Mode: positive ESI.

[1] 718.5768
high (> 30 %): 184.0736 [C5H15NO4P+]
mid (5–30 %): 577.5106
low (≤ 5 %): 185.0766,576.5078,718.5773 [C40H81NO7P+ precursor]
Assignment: ether phosphatidylcholine; PC O-32:1; C40H80NO7P; [M+H]+. Only the total of carbons and double bonds is known.

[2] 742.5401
high (> 30 %): 184.0736 [C5H15NO4P+],601.5197 [C39H69O4+]
mid (5–30 %): 81.0701 [C6H9+]
low (≤ 5 %): 83.0857,95.0857,109.1009,121.1012,265.2528,602.5250
Assignment: Composition C41H77NO8P+; not identified further. Class: Glycerophospholipids. (p = 0.99).

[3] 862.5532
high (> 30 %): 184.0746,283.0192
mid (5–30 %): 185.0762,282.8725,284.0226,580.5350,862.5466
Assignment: Not annotated.

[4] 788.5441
high (> 30 %): 184.0734,185.0774,186.0777,603.5356 [C39H71O4+]
mid (5–30 %): 95.0858 [C7H11+],109.1013 [C8H13+],164.0086,341.3061 [C21H41O3+],647.5018 [C36H72O7P+]
low (≤ 5 %): 55.0428,81.0696 [C6H9+],121.1010,247.9203,745.4786
Assignment: Level 3: PS 36:2 | C42H78NO10P | [M+H]+. Sum composition; the individual chains are not resolved.

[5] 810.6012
high (> 30 %): 184.0736 [C5H15NO4P+]
low (≤ 5 %): 86.0966,810.6023 [C46H85NO8P+ precursor]
Assignment: Lipid PC 38:4 (C46H84NO8P, [M+H]+); chains and positions are not fixed. (p = 0.98).

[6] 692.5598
high (> 30 %): 184.0736 [C5H15NO4P+]
Assignment: Lipid: PC O-30:0 (C38H78NO7P, [M+H]+).

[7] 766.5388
high (> 30 %): 184.0736 [C5H15NO4P+],339.2898 [C21H39O3+],625.5196 [C41H69O4+]
mid (5–30 %): 93.0701 [C7H9+],95.0856 [C7H11+],121.1015 [C9H13+],203.1803 [C15H23+],361.2727 [C23H37O3+]
low (≤ 5 %): 67.0544,69.0701,81.0700,107.0858 [C8H11+],109.1016,119.0856,135.1169 [C10H15+],265.2529,330.2786,341.3048,626.5261
Assignment: Composition C43H77NO8P+; not identified further. Class: Glycerophospholipids. (p = 1.00).

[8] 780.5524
high (> 30 %): 146.9823 [C2H5NaO4P+],184.0739,597.4872,721.4753,780.5461 [C42H80NNaO8P+ precursor]
mid (5–30 %): 75.9105,86.0966 [C5H12N+],184.2233,591.5320 [C36H72NaO4+],751.0389
Assignment: C42H80NNaO8P+; most likely C42H80NO8P as [M+Na]+. No structure assigned. Class: Glycerophospholipids. (p = 0.96).

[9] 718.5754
high (> 30 %): 184.0737 [C5H15NO4P+]
low (≤ 5 %): 718.5735 [C40H81NO7P+ precursor]
Assignment: C40H81NO7P+; most likely C40H80NO7P as [M+H]+. No structure assigned. Class: Glycerophospholipids. (p = 0.99).

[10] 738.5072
high (> 30 %): 120.9660,164.0085 [C2H8NNaO4P+],575.5040,597.4866,695.4576
mid (5–30 %): 180.1135,184.0739,216.9987,231.0483,651.4620,738.5023 [C39H74NNaO8P+ precursor]
Assignment: Composition C39H74NNaO8P+; not identified further. Class: Glycerophospholipids. (p = 0.95).

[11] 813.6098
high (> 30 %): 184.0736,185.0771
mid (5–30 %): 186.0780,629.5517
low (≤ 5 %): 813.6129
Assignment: Not annotated.

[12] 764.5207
high (> 30 %): 164.0087 [C2H8NNaO4P+],623.5034,764.5172 [C41H76NNaO8P+ precursor]
mid (5–30 %): 65.9993,84.1102,102.1279 [C6H16N+],120.9663,184.0746 [C5H15NO4P+],601.5153 [C37H70NaO4+],721.4686 [C38H69NNaO8P+•]
Assignment: Composition C41H76NNaO8P+; not identified further. Class: Glycerophospholipids. (p = 0.98).

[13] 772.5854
high (> 30 %): 184.0736 [C5H15NO4P+]
Assignment: C43H83NO8P+; most likely C43H82NO8P as [M+H]+. No structure assigned. Class: Glycerophospholipids. (p = 0.99).

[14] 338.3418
high (> 30 %): 321.3155 [C22H41O+ (loss of NH3)],338.3419 [C22H44NO+ precursor]
mid (5–30 %): 57.0702 [C4H9+],69.0701 [C5H9+],71.0858 [C5H11+],81.0700 [C6H9+],83.0857 [C6H11+],95.0857 [C7H11+],97.1014 [C7H13+],100.0758 [C5H10NO+],109.1013 [C8H13+],111.0806 [C7H11O+],111.1173 [C8H15+],114.0915 [C6H12NO+],121.1015 [C9H13+],123.1169 [C9H15+],125.1330 [C9H17+],128.1069 [C7H14NO+],135.1168 [C10H15+],137.1328 [C10H17+],149.1326 [C11H17+],303.3049 [C22H39+ (loss of H2O + NH3)]
low (≤ 5 %): 85.1011 [C6H13+],86.0600 [C4H8NO+],97.0647 [C6H9O+],125.0962 [C8H13O+],142.1230 [C8H16NO+],153.1284,156.1387 [C9H18NO+],163.1483 [C12H19+],167.1437 [C11H19O+],177.1641 [C13H21+],191.1804,198.1848 [C12H24NO+],254.2493 [C16H32NO+ (loss of C6H12)],282.2808
Assignment: [M+H]+ of FA 22:1 amide, C22H43NO; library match, given at the level the spectrum supports. Class: fatty acid amide.

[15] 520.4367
high (> 30 %): 177.0548 [C10H9O3+]
mid (5–30 %): 57.0702 [C4H9+],233.1173 [C14H17O3+]
low (≤ 5 %): 67.9669,71.0855,84.8850,85.1011,195.0654 [C10H11O4+],197.9103,301.8929,444.3129
Assignment: C32H58NO4+; most likely C32H54O4 as [M+NH4]+. No structure assigned. (p = 0.96).

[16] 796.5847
high (> 30 %): 184.0737 [C5H15NO4P+]
low (≤ 5 %): 86.0966,796.5904 [C45H83NO8P+ precursor]
Assignment: C45H83NO8P+; most likely C45H82NO8P as [M+H]+. No structure assigned. Class: Glycerophospholipids. (p = 1.00).

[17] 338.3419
high (> 30 %): 303.3057 [C22H39+ (loss of H2O + NH3)],321.3156 [C22H41O+ (loss of NH3)],338.3422 [C22H44NO+ precursor]
mid (5–30 %): 57.0703 [C4H9+],69.0702 [C5H9+],71.0860 [C5H11+],81.0701 [C6H9+],83.0858 [C6H11+],85.1012 [C6H13+],95.0858 [C7H11+],97.0650 [C6H9O+],97.1014 [C7H13+],100.0759 [C5H10NO+],109.1014 [C8H13+],111.0808 [C7H11O+],111.1172 [C8H15+],114.0917 [C6H12NO+],121.1013 [C9H13+],123.1170 [C9H15+],125.0961 [C8H13O+],125.1327 [C9H17+],128.1074 [C7H14NO+],135.1173 [C10H15+],137.1328 [C10H17+],139.1122 [C9H15O+],142.1232 [C8H16NO+],149.1326 [C11H17+],156.1388 [C9H18NO+]
low (≤ 5 %): 93.0702 [C7H9+],107.0858 [C8H11+],153.1278 [C10H17O+],163.1484 [C12H19+],170.1539 [C10H20NO+],177.1642 [C13H21+],198.1853 [C12H24NO+],240.2336
Assignment: C22H43NO, seen as [M+H]+: FA 22:1 amide. The chain is known only by its carbons and double bonds. (fatty acid amide).

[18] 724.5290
high (> 30 %): 335.2586 [C21H35O3+],361.2740 [C23H37O3+],363.2889 [C23H39O3+],364.2619 [C18H39NO4P+],390.2790
mid (5–30 %): 52.0372,67.0547 [C5H7+],68.0351,81.0702 [C6H9+],88.1125 [C5H14N+],93.0703 [C7H9+],95.0857 [C7H11+],107.0861 [C8H11+],119.0857 [C9H11+],121.1018 [C9H13+],129.0551 [C6H9O3+],147.1175 [C11H15+],243.2115 [C18H27+],249.0748,251.0637,276.2396,505.2357,544.5233,579.3572,591.8589,646.4781
Assignment: C41H75NO7P+; most likely C41H74NO7P as [M+H]+. No structure assigned. Class: Glycerophospholipids. (p = 0.96).

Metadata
Species: Homo sapiens
Acquired on: Thermo Q Exactive Orbitrap
Extract: butanol-methanol (1:1)
Strain: LNCaP AI
Material: LNCaP AI cells
Method: positive polarity, reversed-phase C18
Run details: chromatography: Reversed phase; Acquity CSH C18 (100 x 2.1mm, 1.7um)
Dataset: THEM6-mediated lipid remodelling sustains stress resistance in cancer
